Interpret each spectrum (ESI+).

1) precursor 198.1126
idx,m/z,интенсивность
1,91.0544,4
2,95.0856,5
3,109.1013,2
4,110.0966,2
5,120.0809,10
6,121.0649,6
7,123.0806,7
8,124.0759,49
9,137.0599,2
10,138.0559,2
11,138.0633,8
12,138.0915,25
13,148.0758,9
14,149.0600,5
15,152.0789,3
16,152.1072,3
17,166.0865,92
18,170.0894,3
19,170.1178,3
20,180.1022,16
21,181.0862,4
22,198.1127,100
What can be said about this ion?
The ion is C10H16NO3+. RT = 11.5 min.
Peak assignments: 198.1127 C10H16NO3+ (precursor); 180.1022 C10H14NO2+ (loss of H2O); 166.0865 C9H12NO2+ (loss of CH4O); 149.0600 C9H9O2+ (loss of CH7NO); 148.0758 C9H10NO+ (loss of CH6O2); 138.0915 C8H12NO+ (loss of C2H4O2); 124.0759 C7H10NO+ (loss of C3H6O2); 123.0806 C8H11O+ (loss of C2H5NO2); 121.0649 C8H9O+ (loss of C2H7NO2); 120.0809 C8H10N+ (loss of C2H6O3); 95.0856 C7H11+; 91.0544 C7H7+

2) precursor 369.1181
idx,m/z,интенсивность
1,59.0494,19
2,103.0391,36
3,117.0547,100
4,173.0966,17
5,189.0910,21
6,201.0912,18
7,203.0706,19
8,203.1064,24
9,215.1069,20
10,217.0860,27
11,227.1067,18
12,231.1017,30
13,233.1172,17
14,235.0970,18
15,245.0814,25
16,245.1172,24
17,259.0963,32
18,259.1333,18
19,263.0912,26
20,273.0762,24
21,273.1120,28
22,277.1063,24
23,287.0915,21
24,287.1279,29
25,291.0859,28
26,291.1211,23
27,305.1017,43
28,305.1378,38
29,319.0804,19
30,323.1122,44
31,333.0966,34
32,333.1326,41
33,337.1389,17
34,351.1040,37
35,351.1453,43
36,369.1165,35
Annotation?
The ion is C17H21O9+. RT = 11.5 min.
Peak assignments: 369.1165 C17H21O9+ (precursor); 333.0966 C17H17O7+ (loss of 2 H2O); 323.1122 C16H19O7+ (loss of CH2O2); 305.1017 C16H17O6+ (loss of CH2O2 + H2O); 291.0859 C15H15O6+ (loss of C2H6O3); 287.0915 C16H15O5+ (loss of CH6O4); 273.1120 C16H17O4+ (loss of CH4O5); 273.0762 C15H13O5+ (loss of C2H8O4); 263.0912 C14H15O5+; 259.0963 C15H15O4+; 245.1172 C15H17O3+; 245.0814 C14H13O4+; 235.0970 C13H15O4+; 233.1172 C14H17O3+; 231.1017 C14H15O3+; 227.1067 C15H15O2+; 217.0860 C13H13O3+; 215.1069 C14H15O2+; 203.1064 C13H15O2+; 203.0706 C12H11O3+; 201.0912 C13H13O2+; 189.0910 C12H13O2+; 173.0966 C12H13O+; 117.0547 C5H9O3+; 103.0391 C4H7O3+; 59.0494 C3H7O+

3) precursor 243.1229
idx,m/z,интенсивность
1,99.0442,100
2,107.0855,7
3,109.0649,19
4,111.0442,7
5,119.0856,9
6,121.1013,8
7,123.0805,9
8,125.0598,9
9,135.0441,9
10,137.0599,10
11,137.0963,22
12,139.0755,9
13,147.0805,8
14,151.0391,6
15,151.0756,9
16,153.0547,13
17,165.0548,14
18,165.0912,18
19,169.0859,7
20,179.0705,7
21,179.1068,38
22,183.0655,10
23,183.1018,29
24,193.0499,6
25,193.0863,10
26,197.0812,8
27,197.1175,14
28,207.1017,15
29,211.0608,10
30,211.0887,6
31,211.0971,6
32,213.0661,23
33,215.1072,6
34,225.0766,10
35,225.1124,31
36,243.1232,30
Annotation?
C12H19O5+; most likely C12H18O5 as [M+H]+. No structure assigned. RT = 11.5 min.
Peak assignments: 243.1232 C12H19O5+ (precursor); 225.1124 C12H17O4+ (loss of H2O); 211.0971 C11H15O4+ (loss of CH4O); 207.1017 C12H15O3+ (loss of 2 H2O); 197.1175 C11H17O3+ (loss of CH2O2); 197.0812 C10H13O4+ (loss of C2H6O); 193.0863 C11H13O3+ (loss of CH6O2); 183.1018 C10H15O3+ (loss of C2H4O2); 183.0655 C9H11O4+ (loss of C3H8O); 179.1068 C11H15O2+ (loss of CH2O2 + H2O); 179.0705 C10H11O3+ (loss of C2H8O2); 169.0859 C9H13O3+ (loss of C3H6O2); 165.0912 C10H13O2+ (loss of C2H6O3); 165.0548 C9H9O3+ (loss of C3H10O2); 153.0547 C8H9O3+ (loss of C4H10O2); 151.0756 C9H11O2+ (loss of C3H8O3); 147.0805 C10H11O+ (loss of C2H8O4); 139.0755 C8H11O2+; 137.0963 C9H13O+; 137.0599 C8H9O2+; 125.0598 C7H9O2+; 123.0805 C8H11O+; 121.1013 C9H13+; 119.0856 C9H11+; 111.0442 C6H7O2+; 109.0649 C7H9O+; 107.0855 C8H11+; 99.0442 C5H7O2+

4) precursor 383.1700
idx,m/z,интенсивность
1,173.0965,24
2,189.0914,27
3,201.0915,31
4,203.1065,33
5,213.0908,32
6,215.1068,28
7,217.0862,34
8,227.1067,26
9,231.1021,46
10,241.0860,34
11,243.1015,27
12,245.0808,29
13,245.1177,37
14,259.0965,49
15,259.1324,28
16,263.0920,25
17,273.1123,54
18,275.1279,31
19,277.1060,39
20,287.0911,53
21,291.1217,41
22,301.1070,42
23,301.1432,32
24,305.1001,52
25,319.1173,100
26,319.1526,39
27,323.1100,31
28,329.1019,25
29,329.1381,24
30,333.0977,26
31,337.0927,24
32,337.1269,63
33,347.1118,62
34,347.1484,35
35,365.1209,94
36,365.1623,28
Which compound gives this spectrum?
C19H27O8+; most likely C19H26O8 as [M+H]+. No structure assigned. RT = 11.5 min.
Peak assignments: 347.1484 C19H23O6+ (loss of 2 H2O); 329.1381 C19H21O5+ (loss of 3 H2O); 319.1173 C17H19O6+ (loss of C2H8O2); 301.1432 C18H21O4+ (loss of CH6O4); 301.1070 C17H17O5+ (loss of C2H10O3); 287.0911 C16H15O5+ (loss of C3H12O3); 275.1279 C16H19O4+; 273.1123 C16H17O4+; 263.0920 C14H15O5+; 259.1324 C16H19O3+; 245.1177 C15H17O3+; 231.1021 C14H15O3+; 217.0862 C13H13O3+; 215.1068 C14H15O2+; 203.1065 C13H15O2+; 201.0915 C13H13O2+; 189.0914 C12H13O2+; 173.0965 C12H13O+

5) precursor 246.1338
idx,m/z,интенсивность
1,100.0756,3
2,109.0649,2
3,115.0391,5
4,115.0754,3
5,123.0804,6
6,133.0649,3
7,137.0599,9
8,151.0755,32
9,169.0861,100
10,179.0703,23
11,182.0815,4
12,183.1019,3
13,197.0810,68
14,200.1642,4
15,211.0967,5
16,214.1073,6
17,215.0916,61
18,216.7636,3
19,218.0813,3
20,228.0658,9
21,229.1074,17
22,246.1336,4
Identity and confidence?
C11H20NO5+; most likely C11H16O5 as [M+NH4]+. No structure assigned. RT = 11.5 min.
Peak assignments: 246.1336 C11H20NO5+ (precursor); 229.1074 C11H17O5+ (loss of NH3); 215.0916 C10H15O5+ (loss of CH5N); 214.1073 C10H16NO4+ (loss of CH4O); 211.0967 C11H15O4+ (loss of H2O + NH3); 197.0810 C10H13O4+ (loss of CH7NO); 179.0703 C10H11O3+ (loss of CH9NO2); 169.0861 C9H13O3+ (loss of C2H7NO2); 151.0755 C9H11O2+ (loss of C2H9NO3); 137.0599 C8H9O2+; 123.0804 C8H11O+; 115.0391 C5H7O3+

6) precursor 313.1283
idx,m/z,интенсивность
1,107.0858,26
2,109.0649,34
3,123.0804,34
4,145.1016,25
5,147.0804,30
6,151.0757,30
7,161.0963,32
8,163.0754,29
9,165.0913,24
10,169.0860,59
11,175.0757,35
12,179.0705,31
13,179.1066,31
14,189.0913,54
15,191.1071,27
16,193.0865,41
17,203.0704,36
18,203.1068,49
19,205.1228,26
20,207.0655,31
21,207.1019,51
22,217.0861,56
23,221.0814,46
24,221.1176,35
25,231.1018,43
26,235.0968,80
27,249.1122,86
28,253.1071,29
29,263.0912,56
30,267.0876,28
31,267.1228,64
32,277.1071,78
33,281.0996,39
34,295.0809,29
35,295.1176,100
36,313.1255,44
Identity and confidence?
C15H21O7+; most likely C15H20O7 as [M+H]+. No structure assigned. RT = 11.5 min.
Peak assignments: 313.1255 C15H21O7+ (precursor); 295.1176 C15H19O6+ (loss of H2O); 277.1071 C15H17O5+ (loss of 2 H2O); 267.1228 C14H19O5+ (loss of CH2O2); 267.0876 C13H15O6+ (loss of C2H6O); 263.0912 C14H15O5+ (loss of CH6O2); 253.1071 C13H17O5+ (loss of C2H4O2); 249.1122 C14H17O4+ (loss of CH2O2 + H2O); 235.0968 C13H15O4+ (loss of C2H6O3); 231.1018 C14H15O3+ (loss of CH6O4); 221.1176 C13H17O3+ (loss of C2H4O4); 221.0814 C12H13O4+ (loss of C3H8O3); 217.0861 C13H13O3+ (loss of C2H8O4); 207.1019 C12H15O3+; 207.0655 C11H11O4+; 205.1228 C13H17O2+; 203.1068 C13H15O2+; 203.0704 C12H11O3+; 193.0865 C11H13O3+; 191.1071 C12H15O2+; 189.0913 C12H13O2+; 179.1066 C11H15O2+; 179.0705 C10H11O3+; 175.0757 C11H11O2+; 169.0860 C9H13O3+; 165.0913 C10H13O2+; 163.0754 C10H11O2+; 161.0963 C11H13O+; 151.0757 C9H11O2+; 147.0804 C10H11O+; 145.1016 C11H13+; 123.0804 C8H11O+; 109.0649 C7H9O+; 107.0858 C8H11+

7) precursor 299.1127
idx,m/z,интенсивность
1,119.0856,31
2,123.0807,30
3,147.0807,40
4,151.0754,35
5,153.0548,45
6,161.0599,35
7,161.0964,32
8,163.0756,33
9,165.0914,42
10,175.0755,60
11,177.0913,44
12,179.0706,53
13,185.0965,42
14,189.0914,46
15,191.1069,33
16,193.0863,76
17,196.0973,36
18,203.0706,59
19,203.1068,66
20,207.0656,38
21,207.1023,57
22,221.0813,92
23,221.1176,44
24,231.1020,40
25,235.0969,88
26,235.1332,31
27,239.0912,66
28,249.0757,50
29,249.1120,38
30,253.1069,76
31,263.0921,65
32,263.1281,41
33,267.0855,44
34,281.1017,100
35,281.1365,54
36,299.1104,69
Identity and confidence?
C14H19O7+; most likely C14H18O7 as [M+H]+. No structure assigned. RT = 11.5 min.
Peak assignments: 299.1104 C14H19O7+ (precursor); 281.1017 C14H17O6+ (loss of H2O); 263.0921 C14H15O5+ (loss of 2 H2O); 253.1069 C13H17O5+ (loss of CH2O2); 249.0757 C13H13O5+ (loss of CH6O2); 239.0912 C12H15O5+ (loss of C2H4O2); 235.0969 C13H15O4+ (loss of CH2O2 + H2O); 221.1176 C13H17O3+ (loss of CH2O4); 221.0813 C12H13O4+ (loss of C2H6O3); 207.1023 C12H15O3+ (loss of C2H4O4); 207.0656 C11H11O4+ (loss of C3H8O3); 203.1068 C13H15O2+ (loss of CH4O5); 203.0706 C12H11O3+ (loss of C2H8O4); 193.0863 C11H13O3+; 191.1069 C12H15O2+; 189.0914 C12H13O2+; 185.0965 C13H13O+; 179.0706 C10H11O3+; 177.0913 C11H13O2+; 175.0755 C11H11O2+; 165.0914 C10H13O2+; 163.0756 C10H11O2+; 161.0964 C11H13O+; 161.0599 C10H9O2+; 153.0548 C8H9O3+; 151.0754 C9H11O2+; 147.0807 C10H11O+; 123.0807 C8H11O+; 119.0856 C9H11+

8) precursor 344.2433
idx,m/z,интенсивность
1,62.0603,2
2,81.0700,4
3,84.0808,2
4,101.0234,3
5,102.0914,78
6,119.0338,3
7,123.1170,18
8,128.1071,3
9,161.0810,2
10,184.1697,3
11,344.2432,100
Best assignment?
C18H34NO5+; most likely C18H33NO5 as [M+H]+. No structure assigned. Class: Fatty Acyls. RT = 11.5 min.
Structure candidates for C18H33NO5 [M+H]+, most likely first: CCCOC(=O)CCC(=O)OC1CC(C)(C)N(CCO)C(C)(C)C1 (in silico) (7%); CC(C)OC(=O)CCC(=O)OC1CC(C)(C)N(CCO)C(C)(C)C1 (in silico) (4%); other (89%)
Peak assignments: 344.2432 C18H34NO5+ (precursor); 184.1697 C11H22NO+; 128.1071 C7H14NO+; 123.1170 C9H15+; 102.0914 C5H12NO+; 81.0700 C6H9+

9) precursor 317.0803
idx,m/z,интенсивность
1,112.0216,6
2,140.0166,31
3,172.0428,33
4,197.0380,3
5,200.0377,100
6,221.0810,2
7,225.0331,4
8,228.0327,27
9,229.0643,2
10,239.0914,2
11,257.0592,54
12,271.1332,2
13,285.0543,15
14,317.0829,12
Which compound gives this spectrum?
C12H17N2O6S+; most likely C12H16N2O6S as [M+H]+. No structure assigned. Class: Carboxylic acids and derivatives. RT = 11.6 min.
Structure candidates for C12H16N2O6S [M+H]+, most likely first: COC(=O)CNC(=O)C1CSC2(C(=O)OC)CCC(=O)N12 (in silico) (11%); other (89%)
Peak assignments: 317.0829 C12H17N2O6S+ (precursor); 285.0543 C11H13N2O5S+ (loss of CH4O); 257.0592 C10H13N2O4S+ (loss of C2H4O2); 228.0327 C9H10NO4S+ (loss of C3H7NO2); 225.0331 C9H9N2O3S+ (loss of C3H8O3); 200.0377 C8H10NO3S+; 172.0428 C7H10NO2S+; 140.0166 C6H6NOS+; 112.0216 C5H6NS+

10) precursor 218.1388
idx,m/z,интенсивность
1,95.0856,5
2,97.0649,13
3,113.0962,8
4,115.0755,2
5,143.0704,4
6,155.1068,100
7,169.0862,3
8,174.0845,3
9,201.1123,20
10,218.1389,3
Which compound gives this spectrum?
The ion is C10H20NO4+. RT = 11.6 min.
Peak assignments: 218.1389 C10H20NO4+ (precursor); 201.1123 C10H17O4+ (loss of NH3); 155.1068 C9H15O2+ (loss of CH5NO2); 113.0962 C7H13O+; 97.0649 C6H9O+; 95.0856 C7H11+

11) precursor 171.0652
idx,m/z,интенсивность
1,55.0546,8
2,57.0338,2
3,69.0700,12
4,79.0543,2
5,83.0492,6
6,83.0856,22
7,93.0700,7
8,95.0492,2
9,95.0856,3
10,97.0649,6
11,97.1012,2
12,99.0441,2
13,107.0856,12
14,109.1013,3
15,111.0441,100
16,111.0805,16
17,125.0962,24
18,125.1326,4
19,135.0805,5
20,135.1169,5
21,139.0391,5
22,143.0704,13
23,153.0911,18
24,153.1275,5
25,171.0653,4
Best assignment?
C8H11O4+; most likely C8H10O4 as [M+H]+. No structure assigned. RT = 11.6 min.
Peak assignments: 171.0653 C8H11O4+ (precursor); 143.0704 C7H11O3+ (loss of CO); 139.0391 C7H7O3+ (loss of CH4O); 111.0441 C6H7O2+ (loss of C2H4O2); 97.0649 C6H9O+ (loss of C2H2O3); 93.0700 C7H9+ (loss of CH2O4); 83.0856 C6H11+ (loss of C2O4); 83.0492 C5H7O+ (loss of C3H4O3); 69.0700 C5H9+; 55.0546 C4H7+

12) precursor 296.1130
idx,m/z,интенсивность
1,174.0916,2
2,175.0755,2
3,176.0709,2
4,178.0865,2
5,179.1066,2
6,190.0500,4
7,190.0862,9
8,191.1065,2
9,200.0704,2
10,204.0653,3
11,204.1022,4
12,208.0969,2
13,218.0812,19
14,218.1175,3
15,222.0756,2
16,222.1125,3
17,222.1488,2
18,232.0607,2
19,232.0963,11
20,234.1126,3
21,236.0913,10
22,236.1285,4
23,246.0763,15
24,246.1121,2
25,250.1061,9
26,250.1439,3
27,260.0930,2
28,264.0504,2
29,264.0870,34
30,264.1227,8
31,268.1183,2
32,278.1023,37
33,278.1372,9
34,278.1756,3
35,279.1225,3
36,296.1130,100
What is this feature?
The ion is C14H18NO6+. RT = 11.6 min.
Peak assignments: 296.1130 C14H18NO6+ (precursor); 278.1023 C14H16NO5+ (loss of H2O); 268.1183 C13H18NO5+ (loss of CO); 264.0870 C13H14NO5+ (loss of CH4O); 260.0930 C14H14NO4+ (loss of 2 H2O); 246.0763 C13H12NO4+ (loss of CH6O2); 236.0913 C12H14NO4+ (loss of C2H4O2); 234.1126 C13H16NO3+ (loss of CH2O3); 232.0963 C13H14NO3+ (loss of CH2O2 + H2O); 232.0607 C12H10NO4+ (loss of C2H8O2); 222.1125 C12H16NO3+ (loss of C2H2O3); 222.0756 C11H12NO4+ (loss of C3H6O2); 218.1175 C13H16NO2+ (loss of CH2O4); 218.0812 C12H12NO3+ (loss of C2H6O3); 208.0969 C11H14NO3+ (loss of C3H4O3); 204.1022 C12H14NO2+ (loss of C2H4O4); 204.0653 C11H10NO3+ (loss of C3H8O3); 200.0704 C12H10NO2+ (loss of C2H8O4); 191.1065 C12H15O2+; 190.0862 C11H12NO2+; 190.0500 C10H8NO3+; 179.1066 C11H15O2+; 178.0865 C10H12NO2+; 176.0709 C10H10NO2+; 175.0755 C11H11O2+; 174.0916 C11H12NO+

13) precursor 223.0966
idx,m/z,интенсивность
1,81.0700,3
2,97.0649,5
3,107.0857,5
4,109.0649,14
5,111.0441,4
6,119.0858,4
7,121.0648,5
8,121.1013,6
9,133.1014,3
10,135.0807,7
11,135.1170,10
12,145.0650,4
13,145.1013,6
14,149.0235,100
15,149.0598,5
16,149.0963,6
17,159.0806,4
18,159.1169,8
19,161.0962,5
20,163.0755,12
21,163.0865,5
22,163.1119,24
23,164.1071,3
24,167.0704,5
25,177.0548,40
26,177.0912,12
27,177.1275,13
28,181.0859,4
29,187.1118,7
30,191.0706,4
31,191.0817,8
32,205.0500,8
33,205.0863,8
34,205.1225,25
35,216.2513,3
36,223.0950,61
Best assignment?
No confident match or formula. RT = 11.6 min

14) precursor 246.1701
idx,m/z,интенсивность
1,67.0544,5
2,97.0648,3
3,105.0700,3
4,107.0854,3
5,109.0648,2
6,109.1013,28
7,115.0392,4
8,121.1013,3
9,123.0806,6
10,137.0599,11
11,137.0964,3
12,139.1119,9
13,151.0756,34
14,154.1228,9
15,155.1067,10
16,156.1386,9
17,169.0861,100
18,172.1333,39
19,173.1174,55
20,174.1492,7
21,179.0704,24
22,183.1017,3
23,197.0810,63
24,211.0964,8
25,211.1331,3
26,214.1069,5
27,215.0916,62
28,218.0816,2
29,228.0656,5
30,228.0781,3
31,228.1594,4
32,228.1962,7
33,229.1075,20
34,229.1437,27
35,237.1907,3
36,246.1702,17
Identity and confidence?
The ion is C12H24NO4+. RT = 11.6 min.
Peak assignments: 246.1702 C12H24NO4+ (precursor); 229.1437 C12H21O4+ (loss of NH3); 174.1492 C9H20NO2+ (loss of C3H4O2); 173.1174 C9H17O3+ (loss of C3H7NO); 172.1333 C9H18NO2+ (loss of C3H6O2); 169.0861 C9H13O3+ (loss of C3H11NO); 156.1386 C9H18NO+ (loss of C3H6O3); 155.1067 C9H15O2+ (loss of C3H9NO2); 154.1228 C9H16NO+ (loss of C3H8O3); 151.0756 C9H11O2+ (loss of C3H13NO2); 139.1119 C9H15O+; 123.0806 C8H11O+; 115.0392 C5H7O3+; 109.1013 C8H13+; 67.0544 C5H7+

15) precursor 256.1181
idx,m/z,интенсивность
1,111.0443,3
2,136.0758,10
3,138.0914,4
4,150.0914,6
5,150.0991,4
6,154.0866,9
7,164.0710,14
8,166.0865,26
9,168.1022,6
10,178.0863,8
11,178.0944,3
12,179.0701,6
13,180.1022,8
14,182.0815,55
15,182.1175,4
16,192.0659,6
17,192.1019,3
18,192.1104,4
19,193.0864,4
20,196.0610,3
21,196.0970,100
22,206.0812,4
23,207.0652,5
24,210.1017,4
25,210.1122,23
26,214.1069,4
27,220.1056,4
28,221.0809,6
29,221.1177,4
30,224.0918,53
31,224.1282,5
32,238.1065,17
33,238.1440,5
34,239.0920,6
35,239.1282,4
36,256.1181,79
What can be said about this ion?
C12H18NO5+; most likely C12H17NO5 as [M+H]+. No structure assigned. RT = 11.7 min.
Peak assignments: 256.1181 C12H18NO5+ (precursor); 239.0920 C12H15O5+ (loss of NH3); 224.0918 C11H14NO4+ (loss of CH4O); 221.0809 C12H13O4+ (loss of H2O + NH3); 210.1122 C11H16NO3+ (loss of CH2O2); 207.0652 C11H11O4+ (loss of CH7NO); 206.0812 C11H12NO3+ (loss of CH6O2); 196.0970 C10H14NO3+ (loss of C2H4O2); 193.0864 C11H13O3+ (loss of CH5NO2); 192.0659 C10H10NO3+ (loss of C2H8O2); 182.1175 C10H16NO2+ (loss of C2H2O3); 182.0815 C9H12NO3+ (loss of C3H6O2); 180.1022 C10H14NO2+ (loss of C2H4O3); 179.0701 C10H11O3+ (loss of C2H7NO2); 178.0863 C10H12NO2+ (loss of C2H6O3); 168.1022 C9H14NO2+ (loss of C3H4O3); 166.0865 C9H12NO2+ (loss of C3H6O3); 164.0710 C9H10NO2+ (loss of C3H8O3); 154.0866 C8H12NO2+; 150.0914 C9H12NO+; 136.0758 C8H10NO+

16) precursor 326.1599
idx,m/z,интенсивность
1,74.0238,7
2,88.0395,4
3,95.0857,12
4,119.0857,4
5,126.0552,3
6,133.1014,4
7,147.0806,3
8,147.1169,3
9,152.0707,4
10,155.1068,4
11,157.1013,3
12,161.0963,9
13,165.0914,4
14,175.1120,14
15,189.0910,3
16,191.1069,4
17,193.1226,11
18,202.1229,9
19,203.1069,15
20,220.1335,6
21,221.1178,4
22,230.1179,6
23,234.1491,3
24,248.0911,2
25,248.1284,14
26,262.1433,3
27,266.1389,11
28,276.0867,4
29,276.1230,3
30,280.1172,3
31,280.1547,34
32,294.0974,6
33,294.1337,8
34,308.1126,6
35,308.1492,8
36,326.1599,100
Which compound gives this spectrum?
Level 3: related to the [M+H]+ ion of 3-Pyrrolidineacetic acid, 2-carboxy-4-[(1Z,3E,5R)-5-carboxy-1-methyl-1,3-hexadien-1-yl]-, (2S,3S,4S)-, CC(=CC=CC(C)C(=O)O)C1CNC(C(=O)O)C1CC(=O)O, with +CH2 (+14.0157 Da). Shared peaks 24, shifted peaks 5. That gives C16H23NO6 ([M+H]+). The scaffold is a hypothesis. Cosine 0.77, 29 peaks. RT = 11.7 min.
Peak assignments: 326.1599 C16H24NO6+ (precursor); 308.1492 C16H22NO5+ (loss of H2O); 294.1337 C15H20NO5+ (loss of CH4O); 280.1547 C15H22NO4+ (loss of CH2O2); 276.1230 C15H18NO4+ (loss of CH6O2); 266.1389 C14H20NO4+ (loss of C2H4O2); 262.1433 C15H20NO3+ (loss of CH2O2 + H2O); 248.1284 C14H18NO3+ (loss of C2H6O3); 234.1491 C14H20NO2+ (loss of C2H4O4); 230.1179 C14H16NO2+ (loss of C2H8O4); 221.1178 C13H17O3+; 220.1335 C13H18NO2+; 203.1069 C13H15O2+; 202.1229 C13H16NO+; 193.1226 C12H17O2+; 191.1069 C12H15O2+; 189.0910 C12H13O2+; 175.1120 C12H15O+; 165.0914 C10H13O2+; 161.0963 C11H13O+; 157.1013 C12H13+; 155.1068 C9H15O2+; 152.0707 C8H10NO2+; 147.1169 C11H15+; 147.0806 C10H11O+; 133.1014 C10H13+; 126.0552 C6H8NO2+; 119.0857 C9H11+; 95.0857 C7H11+; 88.0395 C3H6NO2+

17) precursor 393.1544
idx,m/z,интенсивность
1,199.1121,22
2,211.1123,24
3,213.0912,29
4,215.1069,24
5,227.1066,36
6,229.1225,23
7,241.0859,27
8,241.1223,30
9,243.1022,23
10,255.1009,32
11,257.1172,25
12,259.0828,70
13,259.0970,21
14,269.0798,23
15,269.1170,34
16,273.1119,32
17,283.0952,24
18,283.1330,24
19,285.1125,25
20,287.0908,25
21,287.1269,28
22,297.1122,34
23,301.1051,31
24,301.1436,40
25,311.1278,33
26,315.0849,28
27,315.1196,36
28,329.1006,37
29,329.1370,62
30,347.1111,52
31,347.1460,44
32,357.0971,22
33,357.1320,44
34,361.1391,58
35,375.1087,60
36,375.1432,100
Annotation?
C20H25O8+; most likely C20H24O8 as [M+H]+. No structure assigned. RT = 11.7 min.
Peak assignments: 375.1432 C20H23O7+ (loss of H2O); 311.1278 C19H19O4+ (loss of CH6O4); 301.1436 C18H21O4+ (loss of C2H4O4); 297.1122 C18H17O4+ (loss of C2H8O4); 287.0908 C16H15O5+; 285.1125 C17H17O4+; 283.1330 C18H19O3+; 273.1119 C16H17O4+; 269.1170 C17H17O3+; 259.0970 C15H15O4+; 257.1172 C16H17O3+; 255.1009 C16H15O3+; 243.1022 C15H15O3+; 241.1223 C16H17O2+; 241.0859 C15H13O3+; 229.1225 C15H17O2+; 227.1066 C15H15O2+; 215.1069 C14H15O2+; 213.0912 C14H13O2+; 211.1123 C15H15O+; 199.1121 C14H15O+

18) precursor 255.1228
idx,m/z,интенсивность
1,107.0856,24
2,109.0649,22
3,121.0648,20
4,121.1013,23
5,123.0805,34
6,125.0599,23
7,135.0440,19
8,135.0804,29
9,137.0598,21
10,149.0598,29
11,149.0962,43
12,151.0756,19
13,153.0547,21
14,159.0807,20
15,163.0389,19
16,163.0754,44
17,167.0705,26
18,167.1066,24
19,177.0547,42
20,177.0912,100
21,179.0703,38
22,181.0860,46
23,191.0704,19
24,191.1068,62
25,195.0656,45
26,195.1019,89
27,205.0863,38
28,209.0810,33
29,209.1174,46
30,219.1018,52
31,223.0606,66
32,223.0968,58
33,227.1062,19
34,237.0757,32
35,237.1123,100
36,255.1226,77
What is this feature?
C13H19O5+; most likely C13H18O5 as [M+H]+. No structure assigned. RT = 11.7 min.
Peak assignments: 255.1226 C13H19O5+ (precursor); 237.1123 C13H17O4+ (loss of H2O); 223.0968 C12H15O4+ (loss of CH4O); 219.1018 C13H15O3+ (loss of 2 H2O); 209.1174 C12H17O3+ (loss of CH2O2); 209.0810 C11H13O4+ (loss of C2H6O); 205.0863 C12H13O3+ (loss of CH6O2); 195.1019 C11H15O3+ (loss of C2H4O2); 195.0656 C10H11O4+ (loss of C3H8O); 191.1068 C12H15O2+ (loss of CH2O2 + H2O); 191.0704 C11H11O3+ (loss of C2H8O2); 181.0860 C10H13O3+ (loss of C3H6O2); 179.0703 C10H11O3+ (loss of C3H8O2); 177.0912 C11H13O2+ (loss of C2H6O3); 177.0547 C10H9O3+ (loss of C3H10O2); 167.1066 C10H15O2+ (loss of C3H4O3); 167.0705 C9H11O3+ (loss of C4H8O2); 163.0754 C10H11O2+ (loss of C3H8O3); 159.0807 C11H11O+ (loss of C2H8O4); 153.0547 C8H9O3+; 151.0756 C9H11O2+; 149.0962 C10H13O+; 149.0598 C9H9O2+; 137.0598 C8H9O2+; 135.0804 C9H11O+; 135.0440 C8H7O2+; 125.0599 C7H9O2+; 123.0805 C8H11O+; 121.1013 C9H13+; 121.0648 C8H9O+; 109.0649 C7H9O+; 107.0856 C8H11+

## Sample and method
Listed for the study as a whole: Synechococcus, environmental samples
Mass spectrometer: Q Exactive HF
Preparation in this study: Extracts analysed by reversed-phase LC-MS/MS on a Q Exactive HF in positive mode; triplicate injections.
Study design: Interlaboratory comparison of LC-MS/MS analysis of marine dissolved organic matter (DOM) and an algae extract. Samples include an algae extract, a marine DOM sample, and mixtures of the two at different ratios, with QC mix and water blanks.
Method: positive mode LC-MS/MS, Q Exactive HF
Project: DOM Interlab-LCMS 2021 - Lab24
